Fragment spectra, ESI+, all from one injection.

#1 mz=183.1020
77.040 83 C6H5+
79.055 89 C6H7+
91.055 262 C7H7+ loss of C3H8O3
95.050 553 C6H7O+ loss of C4H8O2
95.086 90 C7H11+ loss of C3H4O3
96.056 151
105.045 89
119.085 190 C9H11+ loss of CH2O2 + H2O
123.044 999
123.081 171 C8H11O+ loss of C2H4O2
124.050 248
137.097 90 C9H13O+ loss of CH2O2
165.092 146 C10H13O2+ loss of H2O
183.102 769 precursor
Interpretation: Likely formula C10H14O3 ([M+H]+, ion C10H15O3+). Retention time: 2.8 min.
Possible structures for C10H14O3 [M+H]+ (probability): Xylariolide F, Cc1oc(=O)ccc1CCC(C)O: 0.28 | Xylariolide E, CCC(O)Cc1ccc(=O)oc1C: 0.13 | something else: 0.59

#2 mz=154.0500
78.036 51
80.050 52 C5H6N+ loss of C2H2O3
94.030 31 C5H4NO+ loss of C2H4O2
95.014 37 C5H3O2+ loss of C2H5NO
95.038 28
96.045 42 C5H6NO+ loss of C2H2O2
108.044 306 C6H6NO+ loss of CH2O2
110.059 177 C6H8NO+ loss of CO2
111.031 50
126.054 178 C6H8NO2+ loss of CO
136.038 31
138.017 72
140.036 72
154.050 999 precursor
Interpretation: Likely formula C7H7NO3 ([M+H]+, ion C7H8NO3+). Retention time: 0.6 min.
Possible structures for C7H7NO3 [M+H]+ (probability): 1-Methyl-6-oxo-1,6-dihydropyridine-3-carboxylic acid, Cn1cc(C(=O)O)ccc1=O: 0.19 | something else: 0.81

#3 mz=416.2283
99.043 48
102.092 155 C5H12NO+
103.094 46
115.040 75 C5H7O3+
123.116 222
124.120 51
145.050 345 C6H9O4+
146.054 41
202.108 999 C9H16NO4+
203.111 134
216.123 124 C10H18NO4+
228.124 81 C11H18NO4+
234.083 59
416.228 144 precursor
Interpretation: Likely formula C20H33NO8 ([M+H]+, ion C20H34NO8+). Retention time: 2.7 min.
Possible structures for C20H33NO8 [M+H]+ (probability): COC(=O)CCC(=O)OC1CC(C)(C)N(CCOC(=O)CCC(=O)O)C(C)(C)C1 (in silico): 0.21 | something else: 0.79

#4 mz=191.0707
77.040 20 C6H5+
79.055 19 C6H7+
95.050 30 C6H7O+ loss of C5H4O2
105.044 45
107.049 53 C7H7O+ loss of C4H4O2
125.060 70 C7H9O2+ loss of C4H2O
135.081 33 C9H11O+ loss of C2O2
148.051 20
151.039 253 C8H7O3+ loss of C3H4
152.043 20
163.077 29 C10H11O2+ loss of CO
176.047 67
189.055 42
191.071 999 precursor
Interpretation: The ion is C11H11O3+. Retention time: 3.2 min.

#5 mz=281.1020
158.073 353
161.060 457 C10H9O2+
165.092 179 C10H13O2+
174.067 363
175.076 242 C11H11O2+
178.063 160
189.054 219 C11H9O3+ loss of C3H8O3
189.091 301 C12H13O2+ loss of C2H4O4
192.077 185
193.086 403 C11H13O3+ loss of C3H4O3
206.058 277
221.082 263 C12H13O4+ loss of C2H4O2
245.082 453 C14H13O4+ loss of 2 H2O
263.093 999 C14H15O5+ loss of H2O
Interpretation: Likely formula C14H16O6 ([M+H]+, ion C14H17O6+). Retention time: 3.2 min.

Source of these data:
Acquired on: impact HD
This injection: method: LC-MS/MS, Bruker impact HD; run type: blank
Study: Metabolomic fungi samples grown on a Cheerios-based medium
